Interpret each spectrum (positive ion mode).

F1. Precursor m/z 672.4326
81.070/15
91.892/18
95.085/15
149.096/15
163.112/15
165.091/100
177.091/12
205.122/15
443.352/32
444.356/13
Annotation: Ion C35H62NO11+, likely [M+NH4]+ of C35H58O11; structure open. It comes off at 5.0 min.
Annotated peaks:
81.070 C6H9+
95.085 C7H11+
149.096 C10H13O+
163.112 C11H15O+
165.091 C10H13O2+
177.091 C11H13O2+
205.122 C13H17O2+
443.352 C29H47O3+

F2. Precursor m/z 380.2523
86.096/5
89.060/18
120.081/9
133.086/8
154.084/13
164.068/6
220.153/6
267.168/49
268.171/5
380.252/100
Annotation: Ion C18H35N3NaO4+, likely [M+Na]+ of C18H35N3O4; structure open. It comes off at 3.0 min.
Annotated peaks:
86.096 C5H12N+
120.081 C8H10N+
154.084 C6H13NNaO2+
164.068 C7H11NNaO2+
267.168 C12H24N2NaO3+
380.252 C18H35N3NaO4+ precursor
Candidates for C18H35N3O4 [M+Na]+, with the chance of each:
Leu-Ile-Ile, CCC(C)C(NC(=O)C(NC(=O)C(N)CC(C)C)C(C)CC)C(=O)O 0.04
Leu-Leu-Ile, CCC(C)C(NC(=O)C(CC(C)C)NC(=O)C(N)CC(C)C)C(=O)O 0.04
Leu-leu-leu, CC(C)CC(N)C(=O)NC(CC(C)C)C(=O)NC(CC(C)C)C(=O)O 0.04
Ile-Leu-Ile, CCC(C)C(N)C(=O)NC(CC(C)C)C(=O)NC(C(=O)O)C(C)CC 0.03
none of these 0.85

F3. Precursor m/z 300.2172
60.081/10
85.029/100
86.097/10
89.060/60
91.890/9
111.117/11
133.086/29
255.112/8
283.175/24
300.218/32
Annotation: Ion formula C16H30NO4+; adduct and structure open. Class: Fatty Acyls. It comes off at 3.4 min.
Annotated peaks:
60.081 C3H10N+
85.029 C4H5O2+
86.097 C5H12N+
111.117 C8H15+
300.218 C16H30NO4+ precursor

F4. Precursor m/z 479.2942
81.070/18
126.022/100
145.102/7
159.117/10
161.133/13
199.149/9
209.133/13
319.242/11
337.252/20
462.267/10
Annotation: The ion is best explained as C26H43N2O4S+. It comes off at 3.6 min.
Annotated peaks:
81.070 C6H9+
126.022 C2H8NO3S+
145.102 C11H13+
159.117 C12H15+
161.133 C12H17+
199.149 C15H19+
462.267 C26H40NO4S+ (NH3 lost)

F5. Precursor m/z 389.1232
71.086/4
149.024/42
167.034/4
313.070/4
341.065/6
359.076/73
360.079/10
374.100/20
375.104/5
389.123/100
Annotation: Ion C20H21O8+, likely [M+H]+ of C20H20O8; structure open. Class: Flavonoids. It comes off at 4.0 min.
Annotated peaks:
71.086 C5H11+
149.024 C8H5O3+
167.034 C8H7O4+
313.070 C17H13O6+ (C3H8O2 lost)
341.065 C18H13O7+ (C2H8O lost)
359.076 C18H15O8+ (C2H6 lost)
374.100 C19H18O8+•
389.123 C20H21O8+ precursor

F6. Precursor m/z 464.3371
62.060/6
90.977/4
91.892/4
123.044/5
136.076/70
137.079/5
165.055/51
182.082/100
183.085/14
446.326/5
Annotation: Ion C27H46NO5+, likely [M+H]+ of C27H45NO5; structure open. Class: Carboxylic acids and derivatives. It comes off at 5.5 min.
Annotated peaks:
62.060 C2H8NO+
123.044 C7H7O2+
136.076 C8H10NO+
165.055 C9H9O3+
182.082 C9H12NO3+
446.326 C27H44NO4+ (H2O lost)

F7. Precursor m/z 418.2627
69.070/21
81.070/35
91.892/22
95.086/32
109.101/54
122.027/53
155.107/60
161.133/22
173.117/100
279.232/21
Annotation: Ion C21H40NO5S+, likely [M+H]+ of C21H39NO5S; structure open. Class: Fatty Acyls. It comes off at 3.9 min.
Annotated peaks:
69.070 C5H9+
81.070 C6H9+
95.086 C7H11+
109.101 C8H13+
122.027 C3H8NO2S+
155.107 C9H15O2+
161.133 C12H17+
173.117 C9H17O3+
279.232 C18H31O2+

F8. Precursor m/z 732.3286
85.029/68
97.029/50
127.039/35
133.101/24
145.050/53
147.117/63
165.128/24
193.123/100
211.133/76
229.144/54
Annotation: Ion C30H54NO19+, likely [M+NH4]+ of C30H50O19; structure open. It comes off at 3.4 min.
Annotated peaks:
85.029 C4H5O2+
97.029 C5H5O2+
127.039 C6H7O3+
133.101 C10H13+
145.050 C6H9O4+
147.117 C11H15+
165.128 C11H17O+
193.123 C12H17O2+
211.133 C12H19O3+
229.144 C12H21O4+

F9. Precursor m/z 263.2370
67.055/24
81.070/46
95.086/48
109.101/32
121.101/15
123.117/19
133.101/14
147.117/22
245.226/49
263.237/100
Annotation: Ion formula C18H31O+; adduct and structure open. Class: Fatty Acyls. It comes off at 4.6 min.
Annotated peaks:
67.055 C5H7+
81.070 C6H9+
95.086 C7H11+
109.101 C8H13+
121.101 C9H13+
123.117 C9H15+
133.101 C10H13+
147.117 C11H15+
245.226 C18H29+ (H2O lost)
263.237 C18H31O+ precursor

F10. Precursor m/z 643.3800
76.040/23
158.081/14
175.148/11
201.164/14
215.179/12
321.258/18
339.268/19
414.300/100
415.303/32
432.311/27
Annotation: Ion C32H55N2O11+, likely [M+NH4]+ of C32H51NO11; structure open. Class: Steroids and steroid derivatives. It comes off at 3.9 min.
Annotated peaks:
76.040 C2H6NO2+
158.081 C7H12NO3+
175.148 C13H19+
201.164 C15H21+
215.179 C16H23+
321.258 C24H33+
339.268 C24H35O+
414.300 C26H40NO3+
432.311 C26H42NO4+
Candidates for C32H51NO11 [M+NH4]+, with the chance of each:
Glycochenodeoxycholic acid 3-glucuronide, CC(CCC(=O)NCC(=O)O)C1CCC2C3C(O)CC4CC(OC5OC(C(=O)O)C(O)C(O)C5O)CCC4(C)C3CCC12C 0.30
none of these 0.70

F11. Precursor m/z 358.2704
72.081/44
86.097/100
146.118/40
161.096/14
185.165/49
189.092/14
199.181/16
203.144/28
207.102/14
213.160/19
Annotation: Ion C18H36N3O4+, likely [M+H]+ of C18H35N3O4; structure open. Class: Polypeptides. It comes off at 3.2 min.
Annotated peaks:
72.081 C4H10N+
86.097 C5H12N+
146.118 C7H16NO2+
161.096 C11H13O+
185.165 C10H21N2O+
189.092 C12H13O2+
199.181 C11H23N2O+
213.160 C11H21N2O2+

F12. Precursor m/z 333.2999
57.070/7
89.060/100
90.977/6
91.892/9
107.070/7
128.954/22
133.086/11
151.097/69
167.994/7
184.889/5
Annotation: Ion formula C19H41O4+; adduct and structure open. Another ion of the same compound would help confirm this. It comes off at 6.3 min.
Annotated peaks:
57.070 C4H9+
107.070 C4H11O3+
151.097 C6H15O4+

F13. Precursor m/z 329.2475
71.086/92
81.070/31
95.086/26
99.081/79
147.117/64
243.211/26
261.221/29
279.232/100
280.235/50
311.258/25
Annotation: Ion formula C22H33O2+; adduct and structure open. It comes off at 6.5 min.
Annotated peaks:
71.086 C5H11+
81.070 C6H9+
95.086 C7H11+
99.081 C6H11O+
147.117 C11H15+
243.211 C18H27+ (C4H6O2 lost)
261.221 C18H29O+ (C4H4O lost)
279.232 C18H31O2+ (C4H2 lost)

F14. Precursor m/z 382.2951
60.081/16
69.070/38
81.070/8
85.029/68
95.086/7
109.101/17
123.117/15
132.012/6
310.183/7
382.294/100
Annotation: Ion formula C22H40NO4+; adduct and structure open. It comes off at 4.5 min.
Annotated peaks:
60.081 C3H10N+
69.070 C5H9+
81.070 C6H9+
85.029 C4H5O2+
95.086 C7H11+
109.101 C8H13+
123.117 C9H15+
382.294 C22H40NO4+ precursor

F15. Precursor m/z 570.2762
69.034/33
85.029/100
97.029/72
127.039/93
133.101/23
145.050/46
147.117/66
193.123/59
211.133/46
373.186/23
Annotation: Ion C24H44NO14+, likely [M+NH4]+ of C24H40O14; structure open. It comes off at 3.5 min.
Annotated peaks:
69.034 C4H5O+
85.029 C4H5O2+
97.029 C5H5O2+
127.039 C6H7O3+
133.101 C10H13+
145.050 C6H9O4+
147.117 C11H15+
193.123 C12H17O2+
211.133 C12H19O3+
373.186 C18H29O8+

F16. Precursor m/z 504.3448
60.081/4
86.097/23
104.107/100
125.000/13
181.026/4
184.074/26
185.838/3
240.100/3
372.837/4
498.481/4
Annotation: Ion C26H51NO6P+, likely [M+H]+ of C26H50NO6P; structure open. Class: Glycerophospholipids. It comes off at 5.3 min.
Annotated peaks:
86.097 C5H12N+
104.107 C5H14NO+
125.000 C2H6O4P+
181.026 C5H10O5P+
184.074 C5H15NO4P+

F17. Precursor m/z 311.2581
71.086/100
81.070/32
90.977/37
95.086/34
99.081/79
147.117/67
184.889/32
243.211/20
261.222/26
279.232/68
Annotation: Ion formula C19H35O3+; adduct and structure open. It comes off at 6.6 min.
Annotated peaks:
71.086 C5H11+
81.070 C6H9+
95.086 C7H11+
99.081 C6H11O+
147.117 C11H15+
243.211 C18H27+ (CH8O3 lost)
261.222 C18H29O+ (CH6O2 lost)
279.232 C18H31O2+ (CH4O lost)

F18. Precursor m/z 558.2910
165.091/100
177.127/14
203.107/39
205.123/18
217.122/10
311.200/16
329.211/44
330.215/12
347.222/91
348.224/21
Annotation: Ion C27H44NO11+, likely [M+NH4]+ of C27H40O11; structure open. It comes off at 4.1 min.
Annotated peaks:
165.091 C10H13O2+
177.127 C12H17O+
203.107 C13H15O2+
205.123 C13H17O2+
217.122 C14H17O2+
329.211 C21H29O3+
347.222 C21H31O4+

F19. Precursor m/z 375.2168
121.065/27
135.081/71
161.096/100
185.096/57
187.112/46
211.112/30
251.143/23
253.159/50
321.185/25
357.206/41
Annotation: C22H30O5, seen as [M+H]+. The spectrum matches methylprednisolone, C12=CC(=O)C=CC1(C)C1C(O)CC3(C)C(CCC3(O)C(=O)CO)C1CC2C (MSI level 2). Ambiguous: CC1=C2CC(=O)C=CC2(C)C2C(O)CC3(C)C(CCC3(O)C(=O)CO)C2C1 fits too. (Steroids and steroid derivatives). It comes off at 3.7 min.
Annotated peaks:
121.065 C8H9O+
135.081 C9H11O+
161.096 C11H13O+
185.096 C13H13O+
187.112 C13H15O+
211.112 C15H15O+
253.159 C18H21O+
321.185 C22H25O2+ (3 H2O lost)
357.206 C22H29O4+ (H2O lost)

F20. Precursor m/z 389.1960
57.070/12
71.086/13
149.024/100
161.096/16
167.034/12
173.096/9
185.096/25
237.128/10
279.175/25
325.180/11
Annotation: Ion formula C22H29O6+; adduct and structure open. It comes off at 4.1 min.
Annotated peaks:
57.070 C4H9+
71.086 C5H11+
149.024 C8H5O3+
161.096 C11H13O+
167.034 C8H7O4+
173.096 C12H13O+
185.096 C13H13O+
237.128 C17H17O+
279.175 C20H23O+
325.180 C21H25O3+ (CH2O2 + H2O lost)

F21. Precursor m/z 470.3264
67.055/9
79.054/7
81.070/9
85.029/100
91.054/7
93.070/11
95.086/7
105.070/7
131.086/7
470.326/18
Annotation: Ion formula C29H44NO4+; adduct and structure open. Class: Fatty Acyls. It comes off at 5.2 min.
Annotated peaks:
67.055 C5H7+
79.054 C6H7+
81.070 C6H9+
85.029 C4H5O2+
91.054 C7H7+
93.070 C7H9+
95.086 C7H11+
105.070 C8H9+
131.086 C10H11+
470.326 C29H44NO4+ precursor

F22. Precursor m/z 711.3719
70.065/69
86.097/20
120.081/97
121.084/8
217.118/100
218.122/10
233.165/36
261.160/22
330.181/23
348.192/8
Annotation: Ion formula C36H51N6O9+; adduct and structure open. It comes off at 3.2 min.
Annotated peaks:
70.065 C4H8N+
86.097 C5H12N+
120.081 C8H10N+
217.118 C9H17N2O4+
233.165 C14H21N2O+
261.160 C15H21N2O2+
330.181 C18H24N3O3+
348.192 C18H26N3O4+

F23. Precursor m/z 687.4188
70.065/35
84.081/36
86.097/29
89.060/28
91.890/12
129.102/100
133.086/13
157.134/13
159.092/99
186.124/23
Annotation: Ion C34H55N8O7+, likely [M+H]+ of C34H54N8O7; structure open. It comes off at 3.0 min.
Annotated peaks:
70.065 C4H8N+
84.081 C5H10N+
86.097 C5H12N+
129.102 C6H13N2O+
157.134 C8H17N2O+
159.092 C10H11N2+
186.124 C8H16N3O2+

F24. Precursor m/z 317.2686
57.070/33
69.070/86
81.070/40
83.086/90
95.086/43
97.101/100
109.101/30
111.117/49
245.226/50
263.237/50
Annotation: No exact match. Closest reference: Methyl 12-hydroxyoctadecanoate, CCCCCCC(O)CCCCCCCCCCC(=O)OC ([M+H]+ 315.2894), shifted by +1.9793 (+O -CH2). Likely C18H36O4, observed as [M+H]+. The scaffold is a hypothesis. It comes off at 4.6 min.
Annotated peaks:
57.070 C4H9+
69.070 C5H9+
81.070 C6H9+
83.086 C6H11+
95.086 C7H11+
97.101 C7H13+
109.101 C8H13+
111.117 C8H15+

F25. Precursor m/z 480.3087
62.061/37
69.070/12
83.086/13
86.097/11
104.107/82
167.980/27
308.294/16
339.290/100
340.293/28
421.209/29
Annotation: Ion formula C23H47NO7P+; adduct and structure open. Class: Glycerophospholipids. It comes off at 5.4 min.
Annotated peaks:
62.061 C2H8NO+
69.070 C5H9+
83.086 C6H11+
86.097 C5H12N+
104.107 C5H14NO+
308.294 C20H38NO+
339.290 C21H39O3+

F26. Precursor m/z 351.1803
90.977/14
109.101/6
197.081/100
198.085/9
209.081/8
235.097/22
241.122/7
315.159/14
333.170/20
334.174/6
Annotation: Ion C19H27O6+, likely [M+H]+ of C19H26O6; structure open. It comes off at 4.8 min.
Annotated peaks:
109.101 C8H13+
197.081 C10H13O4+
209.081 C11H13O4+
235.097 C13H15O4+
241.122 C16H17O2+
315.159 C19H23O4+ (2 H2O lost)
333.170 C19H25O5+ (H2O lost)

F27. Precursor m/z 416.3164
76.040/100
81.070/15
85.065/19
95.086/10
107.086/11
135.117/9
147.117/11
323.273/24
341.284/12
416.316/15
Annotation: Ion formula C26H42NO3+; adduct and structure open. Class: Steroids and steroid derivatives. It comes off at 4.3 min.
Annotated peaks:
76.040 C2H6NO2+
81.070 C6H9+
85.065 C5H9O+
95.086 C7H11+
107.086 C8H11+
135.117 C10H15+
147.117 C11H15+
323.273 C24H35+ (C2H7NO3 lost)
341.284 C24H37O+ (C2H5NO2 lost)
416.316 C26H42NO3+ precursor

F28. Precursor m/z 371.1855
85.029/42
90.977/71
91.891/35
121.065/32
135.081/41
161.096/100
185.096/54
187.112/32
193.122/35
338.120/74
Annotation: Ion formula C22H27O5+; adduct and structure open. It comes off at 3.6 min.
Annotated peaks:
85.029 C4H5O2+
121.065 C8H9O+
135.081 C9H11O+
161.096 C11H13O+
185.096 C13H13O+
187.112 C13H15O+
193.122 C12H17O2+

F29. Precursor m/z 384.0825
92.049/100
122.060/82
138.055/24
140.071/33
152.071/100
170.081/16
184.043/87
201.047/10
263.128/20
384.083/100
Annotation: Ion C16H16F2N3O4S+, likely [M+H]+ of C16H15F2N3O4S; structure open. Class: Benzimidazoles. It comes off at 2.9 min.
Annotated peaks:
92.049 C6H6N+
122.060 C7H8NO+
140.071 C7H10NO2+
152.071 C8H10NO2+
201.047 C8H7F2N2O2+
384.083 C16H16F2N3O4S+ precursor
Candidates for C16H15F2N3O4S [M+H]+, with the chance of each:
COc1ccnc(CSn2cnc3c2CCC2=C3OC(F)(F)O2)c1OC 0.16
COc1ccnc(CSc2nc3cc(OC(F)F)c(O)cc3[nH]2)c1OC (in silico) 0.09
Pantoprazole, COc1ccnc(CS(=O)c2nc3cc(OC(F)F)ccc3[nH]2)c1OC 0.04
none of these 0.71

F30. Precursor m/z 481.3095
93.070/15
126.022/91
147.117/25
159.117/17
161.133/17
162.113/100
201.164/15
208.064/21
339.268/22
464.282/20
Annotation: Precursor ion composition C26H45N2O4S+; no structure assigned. It comes off at 4.1 min.
Annotated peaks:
93.070 C7H9+
126.022 C2H8NO3S+
147.117 C11H15+
159.117 C12H15+
161.133 C12H17+
162.113 C7H16NO3+
201.164 C15H21+
208.064 C7H14NO4S+
339.268 C24H35O+
464.282 C26H42NO4S+ (NH3 lost)

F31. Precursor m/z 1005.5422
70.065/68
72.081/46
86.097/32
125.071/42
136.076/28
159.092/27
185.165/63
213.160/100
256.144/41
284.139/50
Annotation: Ion C50H73N10O12+, likely [M+H]+ of C50H72N10O12; structure open. Class: Polypeptides. It comes off at 3.2 min.
Annotated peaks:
70.065 C4H8N+
72.081 C4H10N+
86.097 C5H12N+
125.071 C6H9N2O+
136.076 C8H10NO+
159.092 C10H11N2+
185.165 C10H21N2O+
213.160 C11H21N2O2+
256.144 C15H18N3O+
284.139 C16H18N3O2+
Candidates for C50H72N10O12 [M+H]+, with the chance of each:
CC(C)CC(N)C(=O)NC(C(=O)NC(C(=O)NC(Cc1ccc(O)cc1)C(=O)N1CCCC1C(=O)NC(Cc1c[nH]c2ccccc12)C(=O)NC(C(=O)NC(CCC(N)=O)C(=O)O)C(C)O)C(C)C)C(C)C (in silico) 0.13
none of these 0.87

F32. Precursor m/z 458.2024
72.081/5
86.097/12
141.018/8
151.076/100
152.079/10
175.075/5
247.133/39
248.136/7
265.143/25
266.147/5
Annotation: Ion C21H32NO10+, likely [M+NH4]+ of C21H28O10; structure open. It comes off at 3.2 min.
Annotated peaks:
141.018 C6H5O4+
151.076 C9H11O2+
175.075 C11H11O2+
247.133 C15H19O3+
265.143 C15H21O4+
Candidates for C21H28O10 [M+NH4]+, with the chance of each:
gamma-CEHC glucuronide, Cc1c(OC2OC(C(=O)O)C(O)C(O)C2O)cc2c(c1C)OC(C)(CCC(=O)O)CC2 0.45
none of these 0.55

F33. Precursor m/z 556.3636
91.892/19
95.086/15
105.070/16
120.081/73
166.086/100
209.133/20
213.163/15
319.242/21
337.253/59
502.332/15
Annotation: Tentative: Phe-CA (C33H49NO6, [M+H]+), CC(CCC(=O)NC(Cc1ccccc1)C(=O)O)C1CCC2C3C(O)CC4CC(O)CCC4(C)C3CC(O)C12C, or a close isomer. Could also be Phe-gMCA (CC(CCC(=O)NC(Cc1ccccc1)C(=O)O)C1CCC2C3C(O)C(O)C4CC(O)CCC4(C)C3CCC12C). It comes off at 4.6 min.
Annotated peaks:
95.086 C7H11+
105.070 C8H9+
120.081 C8H10N+
166.086 C9H12NO2+
209.133 C16H17+
213.163 C16H21+
319.242 C24H31+
337.253 C24H33O+
502.332 C33H44NO3+ (3 H2O lost)

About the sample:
Sample origin: Homo sapiens
MS platform: Q Exactive
Preparation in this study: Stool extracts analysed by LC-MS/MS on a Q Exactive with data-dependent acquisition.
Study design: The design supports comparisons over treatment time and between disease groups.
Sample metadata: time: week 2; material: feces; clinical group: Crohn's disease
Study: Untargeted Metabolomics Samples UCSD
